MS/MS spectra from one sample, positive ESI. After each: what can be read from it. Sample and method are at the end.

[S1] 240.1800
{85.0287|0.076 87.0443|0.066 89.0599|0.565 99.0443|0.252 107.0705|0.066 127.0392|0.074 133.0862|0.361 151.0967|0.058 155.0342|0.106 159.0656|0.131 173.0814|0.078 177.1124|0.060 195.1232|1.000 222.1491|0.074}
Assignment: Ion C10H26NO5+, likely [M+NH4]+ of C10H22O5; structure open. Estimated probability 0.91. Retention time: 89 s.
Peak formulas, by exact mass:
  m/z 85.0287 C4H5O2+ (C6H21NO3 lost)
  m/z 87.0443 C4H7O2+ (C6H19NO3 lost)
  m/z 89.0599 C4H9O2+ (C6H17NO3 lost)
  m/z 99.0443 C5H7O2+ (C5H19NO3 lost)
  m/z 107.0705 C4H11O3+ (C6H15NO2 lost)
  m/z 151.0967 C6H15O4+ (C4H11NO lost)
  m/z 177.1124 C8H17O4+ (C2H9NO lost)
  m/z 195.1232 C8H19O5+ (C2H7N lost)

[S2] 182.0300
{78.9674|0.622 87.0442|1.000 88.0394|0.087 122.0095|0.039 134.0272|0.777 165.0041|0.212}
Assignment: Ion C5H12NO2S2+, likely [M+H]+ of C5H11NO2S2; structure open. Class: Carboxylic acids and derivatives. Estimated probability 0.99. Retention time: 94 s.
Peak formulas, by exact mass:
  m/z 78.9674 CH3S2+ (C4H9NO2 lost)
  m/z 87.0442 C4H7O2+ (CH5NS2 lost)
  m/z 88.0394 C3H6NO2+ (C2H6S2 lost)
  m/z 134.0272 C4H8NO2S+ (CH4S lost)
  m/z 165.0041 C5H9O2S2+ (NH3 lost)

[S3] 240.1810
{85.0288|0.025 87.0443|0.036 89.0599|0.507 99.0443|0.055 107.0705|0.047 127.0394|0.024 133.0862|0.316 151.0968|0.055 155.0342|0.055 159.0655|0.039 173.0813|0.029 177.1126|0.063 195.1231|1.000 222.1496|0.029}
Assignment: Ion C10H26NO5+, likely [M+NH4]+ of C10H22O5; structure open. Class: Organooxygen compounds. Estimated probability 0.93. Retention time: 95 s.
Peak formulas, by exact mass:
  m/z 89.0599 C4H9O2+ (C6H17NO3 lost)
  m/z 99.0443 C5H7O2+ (C5H19NO3 lost)
  m/z 107.0705 C4H11O3+ (C6H15NO2 lost)
  m/z 151.0968 C6H15O4+ (C4H11NO lost)
  m/z 177.1126 C8H17O4+ (C2H9NO lost)
  m/z 195.1231 C8H19O5+ (C2H7N lost)
Candidates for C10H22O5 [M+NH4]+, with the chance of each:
  3,6,9,12-Tetraoxatetradecan-1-ol, CCOCCOCCOCCOCCO 0.43
  other 0.57

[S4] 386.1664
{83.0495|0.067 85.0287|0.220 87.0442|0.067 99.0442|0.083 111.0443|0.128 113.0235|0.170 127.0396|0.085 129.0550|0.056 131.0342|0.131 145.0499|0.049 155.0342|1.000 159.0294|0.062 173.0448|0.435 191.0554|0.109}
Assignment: Ion C14H28NO11+, likely [M+NH4]+ of C14H24O11; structure open. Class: Organooxygen compounds. Estimated probability 1.00. Retention time: 97 s.
Peak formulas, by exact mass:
  m/z 83.0495 C5H7O+
  m/z 85.0287 C4H5O2+
  m/z 87.0442 C4H7O2+
  m/z 99.0442 C5H7O2+
  m/z 111.0443 C6H7O2+
  m/z 113.0235 C5H5O3+
  m/z 127.0396 C6H7O3+
  m/z 129.0550 C6H9O3+
  m/z 131.0342 C5H7O4+
  m/z 145.0499 C6H9O4+
  m/z 155.0342 C7H7O4+
  m/z 159.0294 C6H7O5+
  m/z 173.0448 C7H9O5+
  m/z 191.0554 C7H11O6+ (C7H17NO5 lost)

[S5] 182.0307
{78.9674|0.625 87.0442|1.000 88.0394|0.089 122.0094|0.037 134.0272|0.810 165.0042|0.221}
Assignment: Ion C5H12NO2S2+, likely [M+H]+ of C5H11NO2S2; structure open. Class: Carboxylic acids and derivatives. Estimated probability 0.99. Retention time: 100 s.
Peak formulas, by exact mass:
  m/z 78.9674 CH3S2+ (C4H9NO2 lost)
  m/z 87.0442 C4H7O2+ (CH5NS2 lost)
  m/z 88.0394 C3H6NO2+ (C2H6S2 lost)
  m/z 134.0272 C4H8NO2S+ (CH4S lost)
  m/z 165.0042 C5H9O2S2+ (NH3 lost)

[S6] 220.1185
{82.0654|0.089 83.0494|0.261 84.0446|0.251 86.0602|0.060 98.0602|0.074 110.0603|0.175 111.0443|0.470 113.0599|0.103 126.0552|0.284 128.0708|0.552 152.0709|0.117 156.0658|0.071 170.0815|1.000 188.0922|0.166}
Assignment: Ion C9H18NO5+, likely [M+H]+ of C9H17NO5; structure open. Class: Organooxygen compounds. Estimated probability 0.98. Retention time: 102 s.
Peak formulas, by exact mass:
  m/z 82.0654 C5H8N+ (C4H10O5 lost)
  m/z 83.0494 C5H7O+ (C4H11NO4 lost)
  m/z 84.0446 C4H6NO+ (C5H12O4 lost)
  m/z 86.0602 C4H8NO+ (C5H10O4 lost)
  m/z 98.0602 C5H8NO+ (C4H10O4 lost)
  m/z 110.0603 C6H8NO+ (C3H10O4 lost)
  m/z 111.0443 C6H7O2+ (C3H11NO3 lost)
  m/z 113.0599 C6H9O2+ (C3H9NO3 lost)
  m/z 126.0552 C6H8NO2+ (C3H10O3 lost)
  m/z 128.0708 C6H10NO2+ (C3H8O3 lost)
  m/z 152.0709 C8H10NO2+ (CH8O3 lost)
  m/z 156.0658 C7H10NO3+ (C2H8O2 lost)
  m/z 170.0815 C8H12NO3+ (CH6O2 lost)
  m/z 188.0922 C8H14NO4+ (CH4O lost)

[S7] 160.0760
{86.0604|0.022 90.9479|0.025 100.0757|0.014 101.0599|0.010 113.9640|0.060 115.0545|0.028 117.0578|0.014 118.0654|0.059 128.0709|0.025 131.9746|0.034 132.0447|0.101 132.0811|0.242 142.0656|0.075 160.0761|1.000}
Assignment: Composition C10H10NO+; not identified further. Estimated probability 1.00. Retention time: 102 s.
Peak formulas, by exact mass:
  m/z 115.0545 C9H7+ (CH3NO lost)
  m/z 118.0654 C8H8N+ (C2H2O lost)
  m/z 132.0447 C8H6NO+ (C2H4 lost)
  m/z 132.0811 C9H10N+ (CO lost)
  m/z 142.0656 C10H8N+ (H2O lost)
  m/z 160.0761 C10H10NO+ (precursor)

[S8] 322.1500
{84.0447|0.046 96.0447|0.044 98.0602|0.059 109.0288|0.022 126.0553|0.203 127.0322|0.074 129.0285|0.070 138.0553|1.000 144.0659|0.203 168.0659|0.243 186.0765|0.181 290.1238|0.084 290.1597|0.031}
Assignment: Ion C13H24NO8+, likely [M+H]+ of C13H23NO8; structure open. Class: Organooxygen compounds. Estimated probability 0.99. Retention time: 110 s.
Peak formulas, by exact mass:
  m/z 84.0447 C4H6NO+
  m/z 96.0447 C5H6NO+
  m/z 98.0602 C5H8NO+
  m/z 126.0553 C6H8NO2+ (C7H16O6 lost)
  m/z 138.0553 C7H8NO2+ (C6H16O6 lost)
  m/z 144.0659 C6H10NO3+ (C7H14O5 lost)
  m/z 168.0659 C8H10NO3+ (C5H14O5 lost)
  m/z 186.0765 C8H12NO4+ (C5H12O4 lost)
  m/z 290.1238 C12H20NO7+ (CH4O lost)
Candidates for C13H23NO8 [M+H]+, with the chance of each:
  COC(=O)C(C)OC1C(O)C(CO)OC(OC)C1NC(C)=O 0.30
  CC(=O)NC1C(OCCCCC(=O)O)OC(CO)C(O)C1O 0.03
  other 0.67

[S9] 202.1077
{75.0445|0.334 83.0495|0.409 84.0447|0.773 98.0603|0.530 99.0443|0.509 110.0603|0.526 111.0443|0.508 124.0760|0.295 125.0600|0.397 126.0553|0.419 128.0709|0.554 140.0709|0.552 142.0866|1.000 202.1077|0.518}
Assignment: Composition C9H16NO4+; not identified further. Estimated probability 1.00. Retention time: 111 s.
Peak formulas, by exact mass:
  m/z 75.0445 C3H7O2+ (C6H9NO2 lost)
  m/z 83.0495 C5H7O+ (C4H9NO3 lost)
  m/z 84.0447 C4H6NO+ (C5H10O3 lost)
  m/z 98.0603 C5H8NO+ (C4H8O3 lost)
  m/z 99.0443 C5H7O2+ (C4H9NO2 lost)
  m/z 110.0603 C6H8NO+ (C3H8O3 lost)
  m/z 111.0443 C6H7O2+ (C3H9NO2 lost)
  m/z 124.0760 C7H10NO+ (C2H6O3 lost)
  m/z 125.0600 C7H9O2+ (C2H7NO2 lost)
  m/z 126.0553 C6H8NO2+ (C3H8O2 lost)
  m/z 128.0709 C6H10NO2+ (C3H6O2 lost)
  m/z 140.0709 C7H10NO2+ (C2H6O2 lost)
  m/z 142.0866 C7H12NO2+ (C2H4O2 lost)
  m/z 202.1077 C9H16NO4+ (precursor)

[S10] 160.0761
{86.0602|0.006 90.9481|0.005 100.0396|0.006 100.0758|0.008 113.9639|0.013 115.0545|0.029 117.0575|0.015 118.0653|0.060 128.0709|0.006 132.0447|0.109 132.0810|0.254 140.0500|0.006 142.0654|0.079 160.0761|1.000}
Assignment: Composition C10H10NO+; not identified further. Estimated probability 1.00. Retention time: 114 s.
Peak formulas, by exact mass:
  m/z 115.0545 C9H7+ (CH3NO lost)
  m/z 118.0653 C8H8N+ (C2H2O lost)
  m/z 132.0447 C8H6NO+ (C2H4 lost)
  m/z 132.0810 C9H10N+ (CO lost)
  m/z 142.0654 C10H8N+ (H2O lost)
  m/z 160.0761 C10H10NO+ (precursor)

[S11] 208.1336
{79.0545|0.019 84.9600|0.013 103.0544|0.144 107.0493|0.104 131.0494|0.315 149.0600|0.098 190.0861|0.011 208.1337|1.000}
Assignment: Composition C12H18NO2+; not identified further. Estimated probability 1.00. Retention time: 115 s.
Peak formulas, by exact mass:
  m/z 79.0545 C6H7+ (C6H11NO2 lost)
  m/z 103.0544 C8H7+ (C4H11NO2 lost)
  m/z 107.0493 C7H7O+ (C5H11NO lost)
  m/z 131.0494 C9H7O+ (C3H11NO lost)
  m/z 149.0600 C9H9O2+ (C3H9N lost)
  m/z 208.1337 C12H18NO2+ (precursor)

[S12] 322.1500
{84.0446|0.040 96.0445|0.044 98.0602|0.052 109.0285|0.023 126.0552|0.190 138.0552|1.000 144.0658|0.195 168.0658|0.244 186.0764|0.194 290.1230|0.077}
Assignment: Ion C13H24NO8+, likely [M+H]+ of C13H23NO8; structure open. Class: Organooxygen compounds. Estimated probability 0.99. Retention time: 116 s.
Peak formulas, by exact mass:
  m/z 84.0446 C4H6NO+
  m/z 96.0445 C5H6NO+
  m/z 98.0602 C5H8NO+
  m/z 126.0552 C6H8NO2+ (C7H16O6 lost)
  m/z 138.0552 C7H8NO2+ (C6H16O6 lost)
  m/z 144.0658 C6H10NO3+ (C7H14O5 lost)
  m/z 168.0658 C8H10NO3+ (C5H14O5 lost)
  m/z 186.0764 C8H12NO4+ (C5H12O4 lost)
  m/z 290.1230 C12H20NO7+ (CH4O lost)
Candidates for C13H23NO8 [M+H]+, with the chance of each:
  COC(=O)C(C)OC1C(O)C(CO)OC(OC)C1NC(C)=O 0.30
  CC(=O)NC1C(OCCCCC(=O)O)OC(CO)C(O)C1O 0.03
  other 0.67

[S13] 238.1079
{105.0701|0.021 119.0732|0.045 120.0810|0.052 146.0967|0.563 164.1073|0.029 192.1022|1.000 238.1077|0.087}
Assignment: Ion C12H16NO4+, likely [M+H]+ of C12H15NO4; structure open. Class: Carboxylic acids and derivatives. Estimated probability 0.99. Retention time: 119 s.
Peak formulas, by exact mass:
  m/z 120.0810 C8H10N+ (C4H6O4 lost)
  m/z 146.0967 C10H12N+ (C2H4O4 lost)
  m/z 192.1022 C11H14NO2+ (CH2O2 lost)
  m/z 238.1077 C12H16NO4+ (precursor)
Candidates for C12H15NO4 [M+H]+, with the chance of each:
  1-carboxyethylphenylalanine, CC(NC(Cc1ccccc1)C(=O)O)C(=O)O 0.30
  other 0.70

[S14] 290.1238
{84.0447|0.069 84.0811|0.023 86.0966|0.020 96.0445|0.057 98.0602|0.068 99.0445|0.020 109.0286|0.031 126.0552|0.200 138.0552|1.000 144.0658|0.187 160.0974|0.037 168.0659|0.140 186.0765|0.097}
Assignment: Composition C12H20NO7+; not identified further. Class: Organooxygen compounds. Estimated probability 1.00. Retention time: 119 s.
Peak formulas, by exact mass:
  m/z 84.0447 C4H6NO+
  m/z 96.0445 C5H6NO+ (C7H14O6 lost)
  m/z 98.0602 C5H8NO+ (C7H12O6 lost)
  m/z 126.0552 C6H8NO2+ (C6H12O5 lost)
  m/z 138.0552 C7H8NO2+ (C5H12O5 lost)
  m/z 144.0658 C6H10NO3+ (C6H10O4 lost)
  m/z 168.0659 C8H10NO3+ (C4H10O4 lost)
  m/z 186.0765 C8H12NO4+ (C4H8O3 lost)

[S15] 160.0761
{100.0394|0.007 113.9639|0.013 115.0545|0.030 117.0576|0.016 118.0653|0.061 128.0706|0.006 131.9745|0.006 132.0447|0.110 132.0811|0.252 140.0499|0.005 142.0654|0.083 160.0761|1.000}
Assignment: Composition C10H10NO+; not identified further. Estimated probability 1.00. Retention time: 120 s.
Peak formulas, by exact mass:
  m/z 115.0545 C9H7+ (CH3NO lost)
  m/z 118.0653 C8H8N+ (C2H2O lost)
  m/z 132.0447 C8H6NO+ (C2H4 lost)
  m/z 132.0811 C9H10N+ (CO lost)
  m/z 142.0654 C10H8N+ (H2O lost)
  m/z 160.0761 C10H10NO+ (precursor)

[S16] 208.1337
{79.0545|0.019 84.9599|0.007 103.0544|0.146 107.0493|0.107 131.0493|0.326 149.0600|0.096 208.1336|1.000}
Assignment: Composition C12H18NO2+; not identified further. Estimated probability 1.00. Retention time: 121 s.
Peak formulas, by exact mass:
  m/z 79.0545 C6H7+ (C6H11NO2 lost)
  m/z 103.0544 C8H7+ (C4H11NO2 lost)
  m/z 107.0493 C7H7O+ (C5H11NO lost)
  m/z 131.0493 C9H7O+ (C3H11NO lost)
  m/z 149.0600 C9H9O2+ (C3H9N lost)
  m/z 208.1336 C12H18NO2+ (precursor)

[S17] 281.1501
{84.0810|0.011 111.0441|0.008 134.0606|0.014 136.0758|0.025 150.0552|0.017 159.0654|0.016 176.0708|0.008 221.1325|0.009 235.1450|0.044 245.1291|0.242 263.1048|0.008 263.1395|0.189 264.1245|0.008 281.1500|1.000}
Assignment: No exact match. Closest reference: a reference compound, CCCCNc1c(O)cccc1C(=O)O ([M+H]+ 210.1125), shifted by +71.0371 (+C3H5NO). (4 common, 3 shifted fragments) So [M+H]+ of C14H20N2O4. The scaffold is a hypothesis. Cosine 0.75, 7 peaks. Retention time: 123 s.
Peak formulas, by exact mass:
  m/z 134.0606 C8H8NO+ (C6H13NO3 lost)
  m/z 150.0552 C8H8NO2+ (C6H13NO2 lost)
  m/z 159.0654 C7H11O4+ (C7H10N2 lost)
  m/z 235.1450 C13H19N2O2+ (CH2O2 lost)
  m/z 245.1291 C14H17N2O2+ (2 H2O lost)
  m/z 263.1395 C14H19N2O3+ (H2O lost)
  m/z 281.1500 C14H21N2O4+ (precursor)

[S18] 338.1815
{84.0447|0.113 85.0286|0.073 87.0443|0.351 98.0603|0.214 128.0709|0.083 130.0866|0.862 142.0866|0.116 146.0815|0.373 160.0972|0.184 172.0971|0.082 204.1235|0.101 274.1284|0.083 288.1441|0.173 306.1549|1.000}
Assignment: Composition C14H28NO8+; not identified further. Class: Organooxygen compounds. Estimated probability 1.00. Retention time: 124 s.
Peak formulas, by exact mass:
  m/z 84.0447 C4H6NO+
  m/z 85.0286 C4H5O2+
  m/z 87.0443 C4H7O2+
  m/z 98.0603 C5H8NO+
  m/z 128.0709 C6H10NO2+
  m/z 130.0866 C6H12NO2+
  m/z 142.0866 C7H12NO2+ (C7H16O6 lost)
  m/z 146.0815 C6H12NO3+ (C8H16O5 lost)
  m/z 160.0972 C7H14NO3+ (C7H14O5 lost)
  m/z 172.0971 C8H14NO3+ (C6H14O5 lost)
  m/z 204.1235 C9H18NO4+ (C5H10O4 lost)
  m/z 274.1284 C12H20NO6+ (C2H8O2 lost)
  m/z 288.1441 C13H22NO6+ (CH6O2 lost)
  m/z 306.1549 C13H24NO7+ (CH4O lost)

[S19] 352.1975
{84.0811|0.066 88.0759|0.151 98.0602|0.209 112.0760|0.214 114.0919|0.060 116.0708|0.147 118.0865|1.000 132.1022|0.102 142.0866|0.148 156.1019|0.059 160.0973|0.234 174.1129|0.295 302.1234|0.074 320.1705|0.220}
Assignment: Ion C15H30NO8+, likely [M+H]+ of C15H29NO8; structure open. Class: Organooxygen compounds. Estimated probability 0.97. Retention time: 125 s.
Peak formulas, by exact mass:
  m/z 84.0811 C5H10N+
  m/z 88.0759 C4H10NO+
  m/z 98.0602 C5H8NO+
  m/z 112.0760 C6H10NO+
  m/z 114.0919 C6H12NO+
  m/z 116.0708 C5H10NO2+
  m/z 118.0865 C5H12NO2+
  m/z 132.1022 C6H14NO2+
  m/z 142.0866 C7H12NO2+
  m/z 156.1019 C8H14NO2+ (C7H16O6 lost)
  m/z 160.0973 C7H14NO3+ (C8H16O5 lost)
  m/z 174.1129 C8H16NO3+ (C7H14O5 lost)
  m/z 320.1705 C14H26NO7+ (CH4O lost)

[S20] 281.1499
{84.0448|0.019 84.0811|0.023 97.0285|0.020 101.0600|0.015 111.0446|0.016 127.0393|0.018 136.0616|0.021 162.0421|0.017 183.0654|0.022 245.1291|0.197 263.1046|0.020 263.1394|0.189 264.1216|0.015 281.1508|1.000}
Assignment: Composition C14H21N2O4+; not identified further. Estimated probability 0.99. Retention time: 129 s.
Peak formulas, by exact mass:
  m/z 84.0448 C4H6NO+ (C10H15NO3 lost)
  m/z 84.0811 C5H10N+ (C9H11NO4 lost)
  m/z 97.0285 C5H5O2+ (C9H16N2O2 lost)
  m/z 101.0600 C5H9O2+ (C9H12N2O2 lost)
  m/z 111.0446 C6H7O2+ (C8H14N2O2 lost)
  m/z 127.0393 C6H7O3+ (C8H14N2O lost)
  m/z 183.0654 C9H11O4+ (C5H10N2 lost)
  m/z 245.1291 C14H17N2O2+ (2 H2O lost)
  m/z 263.1394 C14H19N2O3+ (H2O lost)
  m/z 281.1508 C14H21N2O4+ (precursor)
Candidates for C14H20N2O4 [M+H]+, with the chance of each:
  NCCCC(NC(Cc1ccccc1)C(=O)O)C(=O)O 0.15
  2,5-bis(propylamino)terephthalic acid, CCCNc1cc(C(=O)O)c(NCCC)cc1C(=O)O 0.09
  other 0.76

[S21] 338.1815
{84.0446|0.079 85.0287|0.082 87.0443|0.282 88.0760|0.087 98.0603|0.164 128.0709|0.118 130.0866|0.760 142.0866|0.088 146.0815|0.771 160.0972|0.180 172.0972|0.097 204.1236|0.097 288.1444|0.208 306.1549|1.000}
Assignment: Composition C14H28NO8+; not identified further. Class: Organooxygen compounds. Estimated probability 1.00. Retention time: 130 s.
Peak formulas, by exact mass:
  m/z 84.0446 C4H6NO+
  m/z 85.0287 C4H5O2+
  m/z 87.0443 C4H7O2+
  m/z 88.0760 C4H10NO+
  m/z 98.0603 C5H8NO+
  m/z 128.0709 C6H10NO2+
  m/z 130.0866 C6H12NO2+
  m/z 142.0866 C7H12NO2+ (C7H16O6 lost)
  m/z 146.0815 C6H12NO3+ (C8H16O5 lost)
  m/z 160.0972 C7H14NO3+ (C7H14O5 lost)
  m/z 172.0972 C8H14NO3+ (C6H14O5 lost)
  m/z 204.1236 C9H18NO4+ (C5H10O4 lost)
  m/z 288.1444 C13H22NO6+ (CH6O2 lost)
  m/z 306.1549 C13H24NO7+ (CH4O lost)

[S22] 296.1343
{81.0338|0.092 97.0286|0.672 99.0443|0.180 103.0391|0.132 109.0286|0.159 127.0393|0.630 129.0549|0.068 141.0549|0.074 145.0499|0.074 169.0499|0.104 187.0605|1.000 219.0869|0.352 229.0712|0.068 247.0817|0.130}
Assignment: Ion C11H22NO8+, likely [M+NH4]+ of C11H18O8; structure open. Estimated probability 0.98. Retention time: 136 s.
Peak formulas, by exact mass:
  m/z 81.0338 C5H5O+
  m/z 97.0286 C5H5O2+ (C6H17NO6 lost)
  m/z 99.0443 C5H7O2+ (C6H15NO6 lost)
  m/z 103.0391 C4H7O3+ (C7H15NO5 lost)
  m/z 109.0286 C6H5O2+ (C5H17NO6 lost)
  m/z 127.0393 C6H7O3+ (C5H15NO5 lost)
  m/z 129.0549 C6H9O3+ (C5H13NO5 lost)
  m/z 141.0549 C7H9O3+ (C4H13NO5 lost)
  m/z 145.0499 C6H9O4+ (C5H13NO4 lost)
  m/z 169.0499 C8H9O4+ (C3H13NO4 lost)
  m/z 187.0605 C8H11O5+ (C3H11NO3 lost)
  m/z 219.0869 C9H15O6+ (C2H7NO2 lost)
  m/z 229.0712 C10H13O6+ (CH9NO2 lost)
  m/z 247.0817 C10H15O7+ (CH7NO lost)

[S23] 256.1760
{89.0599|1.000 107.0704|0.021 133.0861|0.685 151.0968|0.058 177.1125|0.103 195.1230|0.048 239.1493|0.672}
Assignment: pentaethylene glycol, OCCOCCOCCOCCOCCO; C10H22O6, [M+NH4]+. No standard was run. Class: Organooxygen compounds. Estimated probability 0.91. Retention time: 137 s.
Peak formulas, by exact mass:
  m/z 89.0599 C4H9O2+ (*CCOCCO)
  m/z 133.0861 C6H13O3+ (*CCOCCOCCO)
  m/z 151.0968 C6H15O4+ (*OCCOCCOCCO)
  m/z 177.1125 C8H17O4+ (*CCOCCOCCOCCO)
  m/z 195.1230 C8H19O5+ (*OCCOCCOCCOCCO)
  m/z 239.1493 C10H23O6+ (NH3 lost)
Candidates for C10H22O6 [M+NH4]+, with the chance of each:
  pentaethylene glycol, OCCOCCOCCOCCOCCO 0.91
  other 0.09

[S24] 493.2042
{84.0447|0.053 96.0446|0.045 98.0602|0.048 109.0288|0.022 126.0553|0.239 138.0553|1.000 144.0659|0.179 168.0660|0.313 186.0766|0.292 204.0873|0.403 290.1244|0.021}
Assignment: Composition C20H33N2O12+; not identified further. Class: Organooxygen compounds. Estimated probability 1.00. Retention time: 142 s.
Peak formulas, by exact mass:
  m/z 84.0447 C4H6NO+
  m/z 96.0446 C5H6NO+
  m/z 98.0602 C5H8NO+
  m/z 126.0553 C6H8NO2+
  m/z 138.0553 C7H8NO2+
  m/z 144.0659 C6H10NO3+
  m/z 168.0660 C8H10NO3+
  m/z 186.0766 C8H12NO4+
  m/z 204.0873 C8H14NO5+

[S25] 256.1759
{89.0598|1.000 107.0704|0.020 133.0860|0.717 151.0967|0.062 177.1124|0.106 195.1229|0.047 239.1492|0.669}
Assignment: pentaethylene glycol, OCCOCCOCCOCCOCCO; C10H22O6, [M+NH4]+. No standard was run. Class: Organooxygen compounds. Estimated probability 0.91. Retention time: 144 s.
Peak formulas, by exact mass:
  m/z 89.0598 C4H9O2+ (*CCOCCO)
  m/z 133.0860 C6H13O3+ (*CCOCCOCCO)
  m/z 151.0967 C6H15O4+ (*OCCOCCOCCO)
  m/z 177.1124 C8H17O4+ (*CCOCCOCCOCCO)
  m/z 195.1229 C8H19O5+ (*OCCOCCOCCOCCO)
  m/z 239.1492 C10H23O6+ (NH3 lost)
Candidates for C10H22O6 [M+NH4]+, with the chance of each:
  pentaethylene glycol, OCCOCCOCCOCCOCCO 0.91
  other 0.09

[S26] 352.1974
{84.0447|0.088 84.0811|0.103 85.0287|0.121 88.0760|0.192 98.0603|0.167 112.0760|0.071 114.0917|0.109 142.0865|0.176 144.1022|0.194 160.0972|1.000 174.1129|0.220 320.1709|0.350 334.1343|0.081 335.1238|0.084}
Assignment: Ion C15H30NO8+, likely [M+H]+ of C15H29NO8; structure open. Class: Organooxygen compounds. Estimated probability 0.92. Retention time: 144 s.
Peak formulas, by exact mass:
  m/z 84.0447 C4H6NO+
  m/z 84.0811 C5H10N+
  m/z 85.0287 C4H5O2+
  m/z 88.0760 C4H10NO+
  m/z 98.0603 C5H8NO+
  m/z 112.0760 C6H10NO+
  m/z 114.0917 C6H12NO+
  m/z 142.0865 C7H12NO2+
  m/z 144.1022 C7H14NO2+
  m/z 160.0972 C7H14NO3+ (C8H16O5 lost)
  m/z 174.1129 C8H16NO3+ (C7H14O5 lost)
  m/z 320.1709 C14H26NO7+ (CH4O lost)

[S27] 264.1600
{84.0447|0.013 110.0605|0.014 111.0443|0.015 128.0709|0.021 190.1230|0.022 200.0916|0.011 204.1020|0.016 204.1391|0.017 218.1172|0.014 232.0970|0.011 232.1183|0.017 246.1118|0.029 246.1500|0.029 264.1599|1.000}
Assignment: Composition C15H22NO3+; not identified further. Estimated probability 0.97. Retention time: 144 s.
Peak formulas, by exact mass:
  m/z 84.0447 C4H6NO+ (C11H16O2 lost)
  m/z 110.0605 C6H8NO+ (C9H14O2 lost)
  m/z 111.0443 C6H7O2+ (C9H15NO lost)
  m/z 128.0709 C6H10NO2+ (C9H12O lost)
  m/z 190.1230 C12H16NO+ (C3H6O2 lost)
  m/z 204.1020 C12H14NO2+ (C3H8O lost)
  m/z 204.1391 C13H18NO+ (C2H4O2 lost)
  m/z 218.1172 C13H16NO2+ (C2H6O lost)
  m/z 246.1500 C15H20NO2+ (H2O lost)
  m/z 264.1599 C15H22NO3+ (precursor)

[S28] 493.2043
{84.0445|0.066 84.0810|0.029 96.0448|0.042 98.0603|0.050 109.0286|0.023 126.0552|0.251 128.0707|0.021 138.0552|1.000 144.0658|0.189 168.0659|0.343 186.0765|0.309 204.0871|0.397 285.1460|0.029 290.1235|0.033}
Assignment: Ion C20H33N2O12+, likely [M+H]+ of C20H32N2O12; structure open. Class: Organooxygen compounds. Estimated probability 0.93. Retention time: 154 s.
Peak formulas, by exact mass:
  m/z 84.0445 C4H6NO+
  m/z 96.0448 C5H6NO+
  m/z 98.0603 C5H8NO+
  m/z 126.0552 C6H8NO2+
  m/z 138.0552 C7H8NO2+
  m/z 144.0658 C6H10NO3+
  m/z 168.0659 C8H10NO3+
  m/z 186.0765 C8H12NO4+
  m/z 204.0871 C8H14NO5+

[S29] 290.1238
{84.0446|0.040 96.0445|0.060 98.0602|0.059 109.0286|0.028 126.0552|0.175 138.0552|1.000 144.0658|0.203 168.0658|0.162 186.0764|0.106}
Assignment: Composition C12H20NO7+; not identified further. Class: Organooxygen compounds. Estimated probability 1.00. Retention time: 156 s.
Peak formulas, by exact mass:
  m/z 84.0446 C4H6NO+
  m/z 96.0445 C5H6NO+ (C7H14O6 lost)
  m/z 98.0602 C5H8NO+ (C7H12O6 lost)
  m/z 126.0552 C6H8NO2+ (C6H12O5 lost)
  m/z 138.0552 C7H8NO2+ (C5H12O5 lost)
  m/z 144.0658 C6H10NO3+ (C6H10O4 lost)
  m/z 168.0658 C8H10NO3+ (C4H10O4 lost)
  m/z 186.0764 C8H12NO4+ (C4H8O3 lost)

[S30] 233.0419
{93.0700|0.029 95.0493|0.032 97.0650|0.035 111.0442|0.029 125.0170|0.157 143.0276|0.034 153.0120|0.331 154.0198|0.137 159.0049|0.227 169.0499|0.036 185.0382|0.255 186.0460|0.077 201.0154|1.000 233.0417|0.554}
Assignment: Ion C8H13N2O2S2+, likely [M+H]+ of C8H12N2O2S2; structure open. Estimated probability 0.95. Retention time: 156 s.
Peak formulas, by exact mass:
  m/z 125.0170 C5H5N2S+ (C3H8O2S lost)
  m/z 153.0120 C6H5N2OS+ (C2H8OS lost)
  m/z 154.0198 C6H6N2OS+•
  m/z 159.0049 C5H7N2S2+ (C3H6O2 lost)
  m/z 185.0382 C7H9N2O2S+ (CH4S lost)
  m/z 201.0154 C7H9N2OS2+ (CH4O lost)
  m/z 233.0417 C8H13N2O2S2+ (precursor)

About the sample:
Source given for the study: environmental samples
Acquired on: Q Exactive
Preparation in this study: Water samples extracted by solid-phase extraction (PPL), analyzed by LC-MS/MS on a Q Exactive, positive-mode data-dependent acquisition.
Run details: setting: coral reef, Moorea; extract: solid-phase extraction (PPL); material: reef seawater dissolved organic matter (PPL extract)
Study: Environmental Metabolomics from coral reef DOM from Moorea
